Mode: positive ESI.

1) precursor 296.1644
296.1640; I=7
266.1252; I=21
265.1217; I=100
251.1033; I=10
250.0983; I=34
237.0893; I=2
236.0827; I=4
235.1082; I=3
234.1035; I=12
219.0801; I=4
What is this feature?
[M+H]+ of Nuciferine (C19H21NO2); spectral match. COc1cc2c3c(c1OC)-c1ccccc1CC3N(C)CC2. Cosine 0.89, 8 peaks. Eluted at 1703 s.
Peaks: 234.1035 C17H14O+•; 250.0983 C17H14O2+•; 265.1217 C18H17O2+ (loss of CH5N); 296.1640 C19H22NO2+ precursor

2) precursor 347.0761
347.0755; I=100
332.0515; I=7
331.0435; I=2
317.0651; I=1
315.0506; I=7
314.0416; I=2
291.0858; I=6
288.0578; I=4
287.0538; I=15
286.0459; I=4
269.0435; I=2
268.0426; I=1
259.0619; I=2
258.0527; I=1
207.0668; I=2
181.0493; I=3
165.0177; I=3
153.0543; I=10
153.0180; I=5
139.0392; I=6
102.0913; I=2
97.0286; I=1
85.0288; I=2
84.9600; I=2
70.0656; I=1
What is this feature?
Putatively Syringetin (C17H14O8, [M+H]+): COc1cc(-c2oc3cc(O)cc(O)c3c(=O)c2O)cc(OC)c1O Isomers are not excluded. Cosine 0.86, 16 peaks. Eluted at 1704 s.
Peaks: 139.0392 C7H7O3+; 153.0180 C7H5O4+ (loss of C10H10O4); 153.0543 C8H9O3+ (loss of C9H6O5); 165.0177 C8H5O4+ (loss of C9H10O4); 181.0493 C9H9O4+ (loss of C8H6O4); 291.0858 C15H15O6+ (loss of C2O2); 314.0416 C16H10O7+•; 315.0506 C16H11O7+ (loss of CH4O); 347.0755 C17H15O8+ precursor

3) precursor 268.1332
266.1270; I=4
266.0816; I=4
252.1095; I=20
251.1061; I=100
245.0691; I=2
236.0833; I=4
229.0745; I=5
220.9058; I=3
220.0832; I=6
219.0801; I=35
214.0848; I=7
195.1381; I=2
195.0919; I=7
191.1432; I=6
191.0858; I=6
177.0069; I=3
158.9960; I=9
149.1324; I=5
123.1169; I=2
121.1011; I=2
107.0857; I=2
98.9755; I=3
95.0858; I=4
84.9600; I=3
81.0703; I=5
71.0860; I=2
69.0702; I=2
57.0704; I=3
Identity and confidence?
Ion formula C17H18NO2+; adduct and structure open. Eluted at 1706 s.
Peaks: 81.0703 C6H9+ (loss of C11H9NO2); 191.0858 C15H11+ (loss of C2H7NO2); 219.0801 C16H11O+ (loss of CH7NO); 251.1061 C17H15O2+ (loss of NH3)

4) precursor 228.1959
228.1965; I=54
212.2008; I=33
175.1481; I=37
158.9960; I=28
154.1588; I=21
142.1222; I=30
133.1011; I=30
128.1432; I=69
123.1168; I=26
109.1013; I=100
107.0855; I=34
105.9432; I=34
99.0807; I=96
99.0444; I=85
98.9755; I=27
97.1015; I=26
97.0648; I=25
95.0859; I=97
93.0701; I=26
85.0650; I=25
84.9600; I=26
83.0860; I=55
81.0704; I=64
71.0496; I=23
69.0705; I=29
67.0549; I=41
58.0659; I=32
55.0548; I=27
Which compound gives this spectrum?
Ion formula C13H26NO2+; adduct and structure open. Eluted at 1708 s.
Peaks: 55.0548 C4H7+ (loss of C9H19NO2); 67.0549 C5H7+ (loss of C8H19NO2); 69.0705 C5H9+ (loss of C8H17NO2); 71.0496 C4H7O+ (loss of C9H19NO); 81.0704 C6H9+ (loss of C7H17NO2); 83.0860 C6H11+ (loss of C7H15NO2); 85.0650 C5H9O+ (loss of C8H17NO); 93.0701 C7H9+ (loss of C6H17NO2); 95.0859 C7H11+ (loss of C6H15NO2); 97.0648 C6H9O+ (loss of C7H17NO); 97.1015 C7H13+ (loss of C6H13NO2); 99.0444 C5H7O2+ (loss of C8H19N); 99.0807 C6H11O+ (loss of C7H15NO); 107.0855 C8H11+ (loss of C5H15NO2); 109.1013 C8H13+ (loss of C5H13NO2); 123.1168 C9H15+ (loss of C4H11NO2); 133.1011 C10H13+ (loss of C3H13NO2); 154.1588 C10H20N+ (loss of C3H6O2); 175.1481 C13H19+ (loss of 2 H2O + NH3); 228.1965 C13H26NO2+ precursor

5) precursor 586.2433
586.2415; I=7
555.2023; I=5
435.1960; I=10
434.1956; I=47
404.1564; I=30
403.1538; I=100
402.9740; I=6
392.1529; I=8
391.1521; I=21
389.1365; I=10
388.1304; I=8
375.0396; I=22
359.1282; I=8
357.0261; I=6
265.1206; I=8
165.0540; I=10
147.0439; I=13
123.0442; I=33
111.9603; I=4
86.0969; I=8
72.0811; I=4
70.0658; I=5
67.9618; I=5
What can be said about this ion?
C34H36NO8+; most likely C34H35NO8 as [M+H]+. No structure assigned. Eluted at 1711 s.
Peaks: 70.0658 C4H8N+; 72.0811 C4H10N+; 86.0969 C5H12N+; 123.0442 C7H7O2+; 147.0439 C9H7O2+; 165.0540 C9H9O3+; 359.1282 C23H19O4+; 403.1538 C25H23O5+ (loss of C9H13NO3); 434.1956 C26H28NO5+ (loss of C8H8O3); 555.2023 C33H31O8+ (loss of CH5N); 586.2415 C34H36NO8+ precursor

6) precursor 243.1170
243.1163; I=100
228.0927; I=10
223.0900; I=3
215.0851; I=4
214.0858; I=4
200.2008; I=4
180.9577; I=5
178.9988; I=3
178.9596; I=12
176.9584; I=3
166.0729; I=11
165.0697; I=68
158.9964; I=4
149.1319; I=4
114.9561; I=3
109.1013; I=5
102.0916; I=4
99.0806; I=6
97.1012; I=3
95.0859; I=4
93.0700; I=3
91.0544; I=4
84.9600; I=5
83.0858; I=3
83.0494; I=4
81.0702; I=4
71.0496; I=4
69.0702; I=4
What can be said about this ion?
Ion formula C19H15+; adduct and structure open. Eluted at 1712 s.
Peaks: 91.0544 C7H7+ (loss of C12H8); 93.0700 C7H9+ (loss of C12H6); 165.0697 C13H9+ (loss of C6H6); 215.0851 C17H11+ (loss of C2H4); 228.0927 C18H12+•; 243.1163 C19H15+ precursor

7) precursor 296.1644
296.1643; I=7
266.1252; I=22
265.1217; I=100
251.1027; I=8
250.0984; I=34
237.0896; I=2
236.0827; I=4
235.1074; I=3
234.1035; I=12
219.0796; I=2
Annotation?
[M+H]+ of Nuciferine (C19H21NO2); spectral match. COc1cc2c3c(c1OC)-c1ccccc1CC3N(C)CC2 Isomers are not excluded. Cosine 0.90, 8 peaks. Eluted at 1713 s.
Peaks: 234.1035 C17H14O+•; 250.0984 C17H14O2+•; 265.1217 C18H17O2+ (loss of CH5N); 296.1643 C19H22NO2+ precursor

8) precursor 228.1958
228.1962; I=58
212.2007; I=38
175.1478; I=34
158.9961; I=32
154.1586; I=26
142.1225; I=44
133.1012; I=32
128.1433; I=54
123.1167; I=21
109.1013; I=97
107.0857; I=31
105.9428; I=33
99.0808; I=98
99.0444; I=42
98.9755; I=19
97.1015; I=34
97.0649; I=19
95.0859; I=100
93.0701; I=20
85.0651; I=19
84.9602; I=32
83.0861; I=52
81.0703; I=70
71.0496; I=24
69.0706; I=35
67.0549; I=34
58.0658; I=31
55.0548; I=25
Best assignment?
Ion formula C13H26NO2+; adduct and structure open. Eluted at 1719 s.
Peaks: 55.0548 C4H7+ (loss of C9H19NO2); 67.0549 C5H7+ (loss of C8H19NO2); 69.0706 C5H9+ (loss of C8H17NO2); 71.0496 C4H7O+ (loss of C9H19NO); 81.0703 C6H9+ (loss of C7H17NO2); 83.0861 C6H11+ (loss of C7H15NO2); 85.0651 C5H9O+ (loss of C8H17NO); 93.0701 C7H9+ (loss of C6H17NO2); 95.0859 C7H11+ (loss of C6H15NO2); 97.0649 C6H9O+ (loss of C7H17NO); 97.1015 C7H13+ (loss of C6H13NO2); 99.0444 C5H7O2+ (loss of C8H19N); 99.0808 C6H11O+ (loss of C7H15NO); 107.0857 C8H11+ (loss of C5H15NO2); 109.1013 C8H13+ (loss of C5H13NO2); 123.1167 C9H15+ (loss of C4H11NO2); 133.1012 C10H13+ (loss of C3H13NO2); 154.1586 C10H20N+ (loss of C3H6O2); 175.1478 C13H19+ (loss of 2 H2O + NH3); 228.1962 C13H26NO2+ precursor

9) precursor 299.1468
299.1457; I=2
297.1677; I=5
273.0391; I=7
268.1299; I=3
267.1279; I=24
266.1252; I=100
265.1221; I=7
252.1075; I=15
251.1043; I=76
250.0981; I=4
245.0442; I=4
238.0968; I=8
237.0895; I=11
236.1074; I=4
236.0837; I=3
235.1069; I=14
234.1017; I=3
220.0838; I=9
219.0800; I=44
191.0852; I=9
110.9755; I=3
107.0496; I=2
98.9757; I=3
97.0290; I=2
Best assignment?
Not annotated. Eluted at 1721 s.

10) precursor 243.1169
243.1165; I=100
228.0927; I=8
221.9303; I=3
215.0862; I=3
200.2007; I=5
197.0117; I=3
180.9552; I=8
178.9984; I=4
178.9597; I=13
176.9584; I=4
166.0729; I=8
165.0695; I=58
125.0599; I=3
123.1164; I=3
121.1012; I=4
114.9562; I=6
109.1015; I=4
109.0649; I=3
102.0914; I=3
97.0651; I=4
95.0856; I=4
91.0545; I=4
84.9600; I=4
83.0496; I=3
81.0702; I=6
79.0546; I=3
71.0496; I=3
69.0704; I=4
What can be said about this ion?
Ion formula C19H15+; adduct and structure open. Eluted at 1723 s.
Peaks: 79.0546 C6H7+ (loss of C13H8); 91.0545 C7H7+ (loss of C12H8); 165.0695 C13H9+ (loss of C6H6); 215.0862 C17H11+ (loss of C2H4); 228.0927 C18H12+•; 243.1165 C19H15+ precursor

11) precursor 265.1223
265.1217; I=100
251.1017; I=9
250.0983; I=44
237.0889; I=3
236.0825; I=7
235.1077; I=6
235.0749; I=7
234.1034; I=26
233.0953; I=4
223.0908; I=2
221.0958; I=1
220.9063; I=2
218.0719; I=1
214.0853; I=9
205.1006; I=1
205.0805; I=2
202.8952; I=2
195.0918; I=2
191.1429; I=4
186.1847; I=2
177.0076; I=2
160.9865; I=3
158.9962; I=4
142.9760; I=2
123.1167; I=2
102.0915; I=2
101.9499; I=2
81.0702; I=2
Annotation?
Ion formula C18H17O2+; adduct and structure open. May be an in-source fragment. Eluted at 1723 s.
Peaks: 234.1034 C17H14O+•; 235.0749 C16H11O2+ (loss of C2H6); 236.0825 C16H12O2+•; 250.0983 C17H14O2+•; 265.1217 C18H17O2+ precursor

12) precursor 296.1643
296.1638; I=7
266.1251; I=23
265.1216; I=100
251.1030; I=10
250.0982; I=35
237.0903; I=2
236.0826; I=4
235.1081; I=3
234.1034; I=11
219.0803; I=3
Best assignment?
Ion formula C19H22NO2+; adduct and structure open. Eluted at 1724 s.
Peaks: 234.1034 C17H14O+•; 250.0982 C17H14O2+•; 265.1216 C18H17O2+ (loss of CH5N); 296.1638 C19H22NO2+ precursor

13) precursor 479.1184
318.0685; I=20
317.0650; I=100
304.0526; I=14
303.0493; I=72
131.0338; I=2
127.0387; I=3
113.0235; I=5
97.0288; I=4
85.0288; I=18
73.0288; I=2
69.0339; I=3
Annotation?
Tentative: Isorhamnetin-3-O-glucoside (C22H22O12, [M+H]+), COc1cc(-c2oc3cc(O)cc(O)c3c(=O)c2OC2OC(CO)C(O)C(O)C2O)ccc1O, or a close isomer. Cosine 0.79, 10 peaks. Eluted at 1728 s.
Peaks: 85.0288 C4H5O2+; 97.0288 C5H5O2+; 127.0387 C6H7O3+; 303.0493 C15H11O7+ (loss of C7H12O5); 317.0650 C16H13O7+ (loss of C6H10O5)

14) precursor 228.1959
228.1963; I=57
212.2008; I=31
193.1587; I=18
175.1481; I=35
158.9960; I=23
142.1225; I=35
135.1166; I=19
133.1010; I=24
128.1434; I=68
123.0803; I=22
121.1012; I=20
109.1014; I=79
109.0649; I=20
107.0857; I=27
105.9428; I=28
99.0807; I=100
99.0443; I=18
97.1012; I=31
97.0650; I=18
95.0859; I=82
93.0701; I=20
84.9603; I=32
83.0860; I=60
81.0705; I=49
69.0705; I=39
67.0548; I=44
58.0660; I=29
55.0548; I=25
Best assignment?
Ion formula C13H26NO2+; adduct and structure open. Eluted at 1730 s.
Peaks: 55.0548 C4H7+ (loss of C9H19NO2); 67.0548 C5H7+ (loss of C8H19NO2); 69.0705 C5H9+ (loss of C8H17NO2); 81.0705 C6H9+ (loss of C7H17NO2); 83.0860 C6H11+ (loss of C7H15NO2); 93.0701 C7H9+ (loss of C6H17NO2); 95.0859 C7H11+ (loss of C6H15NO2); 97.0650 C6H9O+ (loss of C7H17NO); 97.1012 C7H13+ (loss of C6H13NO2); 99.0443 C5H7O2+ (loss of C8H19N); 99.0807 C6H11O+ (loss of C7H15NO); 107.0857 C8H11+ (loss of C5H15NO2); 109.0649 C7H9O+ (loss of C6H17NO); 109.1014 C8H13+ (loss of C5H13NO2); 121.1012 C9H13+ (loss of C4H13NO2); 123.0803 C8H11O+ (loss of C5H15NO); 133.1010 C10H13+ (loss of C3H13NO2); 135.1166 C10H15+ (loss of C3H11NO2); 175.1481 C13H19+ (loss of 2 H2O + NH3); 193.1587 C13H21O+ (loss of H2O + NH3); 228.1963 C13H26NO2+ precursor

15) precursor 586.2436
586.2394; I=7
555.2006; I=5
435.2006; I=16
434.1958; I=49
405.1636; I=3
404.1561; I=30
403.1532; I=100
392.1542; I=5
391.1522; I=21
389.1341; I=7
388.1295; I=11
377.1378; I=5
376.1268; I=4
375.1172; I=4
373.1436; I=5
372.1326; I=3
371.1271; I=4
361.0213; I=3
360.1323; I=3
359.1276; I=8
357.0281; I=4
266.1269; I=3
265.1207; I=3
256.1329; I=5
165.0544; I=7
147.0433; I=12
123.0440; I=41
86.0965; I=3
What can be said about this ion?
C34H36NO8+; most likely C34H35NO8 as [M+H]+. No structure assigned. Eluted at 1733 s.
Peaks: 123.0440 C7H7O2+; 147.0433 C9H7O2+; 165.0544 C9H9O3+; 256.1329 C16H18NO2+; 359.1276 C23H19O4+; 371.1271 C24H19O4+; 373.1436 C24H21O4+; 377.1378 C23H21O5+; 403.1532 C25H23O5+ (loss of C9H13NO3); 434.1958 C26H28NO5+ (loss of C8H8O3); 555.2006 C33H31O8+ (loss of CH5N); 586.2394 C34H36NO8+ precursor

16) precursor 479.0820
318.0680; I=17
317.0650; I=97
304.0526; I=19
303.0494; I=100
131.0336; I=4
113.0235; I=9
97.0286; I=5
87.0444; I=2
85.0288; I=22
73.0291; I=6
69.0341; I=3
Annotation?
[M+H]+ of C21H18O13: Quercetin-3-O-glucuronide, O=C(O)C1OC(Oc2c(-c3ccc(O)c(O)c3)oc3cc(O)cc(O)c3c2=O)C(O)C(O)C1O, or an isomer much like it. Likely class: Flavonoids. Eluted at 1736 s.
Possible structures for C21H18O13 [M+H]+ (probability): Quercetin-3-O-glucuronide, O=C(O)C1OC(Oc2c(-c3ccc(O)c(O)c3)oc3cc(O)cc(O)c3c2=O)C(O)C(O)C1O (0.22); none of these (0.78)
Peaks: 73.0291 C3H5O2+; 85.0288 C4H5O2+; 97.0286 C5H5O2+; 113.0235 C5H5O3+; 303.0494 C15H11O7+ (loss of C6H8O6); 317.0650 C16H13O7+ (loss of C5H6O6)

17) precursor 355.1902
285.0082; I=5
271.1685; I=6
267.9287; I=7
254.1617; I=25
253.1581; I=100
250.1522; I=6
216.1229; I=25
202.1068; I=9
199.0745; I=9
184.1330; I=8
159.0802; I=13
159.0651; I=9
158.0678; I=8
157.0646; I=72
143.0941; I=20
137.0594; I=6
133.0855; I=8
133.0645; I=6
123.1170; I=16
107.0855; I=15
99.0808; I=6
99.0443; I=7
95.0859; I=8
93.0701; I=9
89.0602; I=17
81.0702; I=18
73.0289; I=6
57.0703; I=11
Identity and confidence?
C22H27O4+; most likely C22H26O4 as [M+H]+. No structure assigned. Eluted at 1739 s.
Possible structures for C22H26O4 [M+H]+ (probability): CC(=O)Oc1ccc2c(c1)CCC1C2=CCC2(C)C(OC(C)=O)CCC12 (0.22); none of these (0.78)
Peaks: 57.0703 C4H9+; 73.0289 C3H5O2+; 81.0702 C6H9+; 93.0701 C7H9+; 95.0859 C7H11+; 99.0443 C5H7O2+; 99.0808 C6H11O+; 107.0855 C8H11+; 123.1170 C9H15+; 133.0645 C9H9O+; 137.0594 C8H9O2+; 157.0646 C11H9O+ (loss of C11H18O3); 159.0651 C7H11O4+ (loss of C15H16); 159.0802 C11H11O+ (loss of C11H16O3); 253.1581 C18H21O+ (loss of C4H6O3)

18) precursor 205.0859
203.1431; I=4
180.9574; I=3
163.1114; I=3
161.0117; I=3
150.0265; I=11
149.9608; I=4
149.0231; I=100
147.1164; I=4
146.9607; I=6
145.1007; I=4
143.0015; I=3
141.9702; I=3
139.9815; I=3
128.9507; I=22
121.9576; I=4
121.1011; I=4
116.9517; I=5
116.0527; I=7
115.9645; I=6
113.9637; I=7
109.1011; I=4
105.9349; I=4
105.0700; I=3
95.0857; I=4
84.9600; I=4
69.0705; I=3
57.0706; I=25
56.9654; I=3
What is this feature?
Ion formula C12H13O3+; adduct and structure open. Eluted at 1741 s.
Possible structures for C12H14O4 [M+H-H2O]+ (probability): Diethyl phthalate, CCOC(=O)c1ccccc1C(=O)OCC (0.25); Monobutyl phthalate, CCCCOC(=O)c1ccccc1C(=O)O (0.14); none of these (0.61)
Peaks: 57.0706 C4H9+ (loss of C8H4O3); 149.0231 C8H5O3+ (loss of C4H8)

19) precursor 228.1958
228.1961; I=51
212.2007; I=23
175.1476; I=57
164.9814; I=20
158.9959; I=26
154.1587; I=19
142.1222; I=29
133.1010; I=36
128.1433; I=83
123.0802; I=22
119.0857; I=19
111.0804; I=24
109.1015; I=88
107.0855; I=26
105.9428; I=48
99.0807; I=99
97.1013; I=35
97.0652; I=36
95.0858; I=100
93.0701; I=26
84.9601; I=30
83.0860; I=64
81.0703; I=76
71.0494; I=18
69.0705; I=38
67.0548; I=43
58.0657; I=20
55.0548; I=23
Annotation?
Ion formula C13H26NO2+; adduct and structure open. Eluted at 1741 s.
Peaks: 55.0548 C4H7+ (loss of C9H19NO2); 67.0548 C5H7+ (loss of C8H19NO2); 69.0705 C5H9+ (loss of C8H17NO2); 71.0494 C4H7O+ (loss of C9H19NO); 81.0703 C6H9+ (loss of C7H17NO2); 83.0860 C6H11+ (loss of C7H15NO2); 93.0701 C7H9+ (loss of C6H17NO2); 95.0858 C7H11+ (loss of C6H15NO2); 97.0652 C6H9O+ (loss of C7H17NO); 97.1013 C7H13+ (loss of C6H13NO2); 99.0807 C6H11O+ (loss of C7H15NO); 107.0855 C8H11+ (loss of C5H15NO2); 109.1015 C8H13+ (loss of C5H13NO2); 111.0804 C7H11O+ (loss of C6H15NO); 119.0857 C9H11+ (loss of C4H15NO2); 123.0802 C8H11O+ (loss of C5H15NO); 133.1010 C10H13+ (loss of C3H13NO2); 154.1587 C10H20N+ (loss of C3H6O2); 175.1476 C13H19+ (loss of 2 H2O + NH3); 228.1961 C13H26NO2+ precursor

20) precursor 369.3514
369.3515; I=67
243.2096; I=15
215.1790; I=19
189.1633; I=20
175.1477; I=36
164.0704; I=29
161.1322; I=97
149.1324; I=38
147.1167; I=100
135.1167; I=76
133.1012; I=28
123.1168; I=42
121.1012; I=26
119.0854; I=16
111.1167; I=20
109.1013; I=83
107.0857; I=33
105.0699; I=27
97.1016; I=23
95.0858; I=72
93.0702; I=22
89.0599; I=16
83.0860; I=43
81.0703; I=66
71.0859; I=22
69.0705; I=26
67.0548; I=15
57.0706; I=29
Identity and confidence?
Ion formula C27H45+; adduct and structure open. Eluted at 1743 s.
Peaks: 57.0706 C4H9+; 67.0548 C5H7+; 69.0705 C5H9+; 71.0859 C5H11+; 81.0703 C6H9+; 83.0860 C6H11+; 93.0702 C7H9+; 95.0858 C7H11+; 97.1016 C7H13+; 105.0699 C8H9+; 107.0857 C8H11+; 109.1013 C8H13+; 111.1167 C8H15+; 119.0854 C9H11+; 121.1012 C9H13+; 123.1168 C9H15+; 133.1012 C10H13+; 135.1167 C10H15+; 147.1167 C11H15+; 149.1324 C11H17+; 161.1322 C12H17+; 175.1477 C13H19+ (loss of C14H26); 189.1633 C14H21+ (loss of C13H24); 215.1790 C16H23+ (loss of C11H22); 369.3515 C27H45+ precursor

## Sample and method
Organism or sample type: Nelumbo nucifera
Mass spectrometer: Q Exactive
Study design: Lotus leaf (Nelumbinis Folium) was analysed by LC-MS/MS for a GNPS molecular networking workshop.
Material: leaf
Method: Q Exactive
Project: Workshop molecular network
Tags: Lotus leaf (Nelumbinis Folium), GNPS
